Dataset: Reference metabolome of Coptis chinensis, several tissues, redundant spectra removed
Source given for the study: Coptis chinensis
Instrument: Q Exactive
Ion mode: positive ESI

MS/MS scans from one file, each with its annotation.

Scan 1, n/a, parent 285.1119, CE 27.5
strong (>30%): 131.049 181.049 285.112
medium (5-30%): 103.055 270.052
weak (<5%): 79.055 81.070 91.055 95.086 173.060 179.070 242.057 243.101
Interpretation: Level 3: related to the [M+H]+ ion of Pinocembrin, O=C1CC(c2ccccc2)Oc2cc(O)cc(O)c21, with +C2H4 (+28.0313 Da). (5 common, 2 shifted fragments) Likely C17H16O4, observed as [M+H]+.
Peaks: 285.112 C17H17O4+ precursor | 243.101 C15H15O3+ loss of C2H2O | 181.049 C9H9O4+ loss of C8H8 | 179.070 C10H11O3+ loss of C7H6O | 173.060 C11H9O2+ loss of C6H8O2 | 131.049 C9H7O+ loss of C8H10O3 | 103.055 C8H7+ loss of C9H10O4 | 91.055 C7H7+ loss of C10H10O4 | 79.055 C6H7+

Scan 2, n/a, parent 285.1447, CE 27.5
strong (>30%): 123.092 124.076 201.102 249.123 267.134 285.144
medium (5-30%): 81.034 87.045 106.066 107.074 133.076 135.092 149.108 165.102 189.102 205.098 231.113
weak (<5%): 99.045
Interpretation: Best ion formula, uncertain: C13H21N2O5+.
Peaks: 285.144 C13H21N2O5+ precursor | 267.134 C13H19N2O4+ loss of H2O | 249.123 C13H17N2O3+ loss of 2 H2O | 231.113 C13H15N2O2+ loss of 3 H2O | 205.098 C11H13N2O2+ loss of C2H8O3 | 201.102 C12H13N2O+ loss of CH8O4 | 189.102 C11H13N2O+ loss of C2H8O4 | 165.102 C9H13N2O+ loss of C4H8O4 | 149.108 C9H13N2+ loss of C4H8O5 | 135.092 C8H11N2+ loss of C5H10O5 | 133.076 C8H9N2+ loss of C5H12O5 | 124.076 C7H10NO+ loss of C6H11NO4 | 123.092 C7H11N2+ loss of C6H10O5 | 107.074 C7H9N+• | 106.066 C7H8N+ loss of C6H13NO5 | 87.045 C4H7O2+ loss of C9H14N2O3 | 81.034 C5H5O+

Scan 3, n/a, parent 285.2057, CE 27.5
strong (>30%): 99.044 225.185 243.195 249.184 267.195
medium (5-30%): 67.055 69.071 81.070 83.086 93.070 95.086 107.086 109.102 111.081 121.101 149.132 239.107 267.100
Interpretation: Ion C16H29O4+, likely [M+H]+ of C16H28O4; structure open.
Peaks: 267.195 C16H27O3+ loss of H2O | 249.184 C16H25O2+ loss of 2 H2O | 243.195 C14H27O3+ loss of C2H2O | 225.185 C14H25O2+ loss of C2H4O2 | 149.132 C11H17+ loss of C5H12O4 | 121.101 C9H13+ loss of C7H16O4 | 111.081 C7H11O+ loss of C9H18O3 | 109.102 C8H13+ loss of C8H16O4 | 107.086 C8H11+ loss of C8H18O4 | 99.044 C5H7O2+ loss of C11H22O2 | 95.086 C7H11+ loss of C9H18O4 | 93.070 C7H9+ loss of C9H20O4 | 83.086 C6H11+ | 81.070 C6H9+ | 69.071 C5H9+ | 67.055 C5H7+
Possible structures for C16H28O4 [M+H]+ (probability): CCCCCCCCCCCC(=O)CC(=O)CC(=O)O (in silico) 13% | 13,15-dioxohexadecanoic acid, CC(=O)CC(=O)CCCCCCCCCCCC(=O)O 4% | none of these 83%

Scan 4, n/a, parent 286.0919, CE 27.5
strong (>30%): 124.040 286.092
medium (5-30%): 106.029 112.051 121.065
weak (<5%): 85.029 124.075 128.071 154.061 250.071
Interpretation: Ion C12H16NO7+, likely [M+H]+ of C12H15NO7; structure open.
Peaks: 286.092 C12H16NO7+ precursor | 128.071 C6H10NO2+ loss of C6H6O5 | 124.040 C6H6NO2+ loss of C6H10O5 | 121.065 C8H9O+ loss of C4H7NO6 | 106.029 C6H4NO+ loss of C6H12O6
Possible structures for C12H15NO7 [M+H]+ (probability): O=CC(O)C(O)C(O)C(O)COC(=O)c1ccncc1 26% | Buchananine, O=C(OCC1OC(O)C(O)C(O)C1O)c1cccnc1 6% | none of these 68%

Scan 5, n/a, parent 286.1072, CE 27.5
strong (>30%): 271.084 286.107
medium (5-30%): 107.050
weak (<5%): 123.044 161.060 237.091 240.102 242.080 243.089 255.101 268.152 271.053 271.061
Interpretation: Ion C16H16NO4+, likely [M+H]+ of C16H15NO4; structure open.
Peaks: 286.107 C16H16NO4+ precursor | 271.084 C15H13NO4+• | 107.050 C7H7O+ loss of C9H9NO3
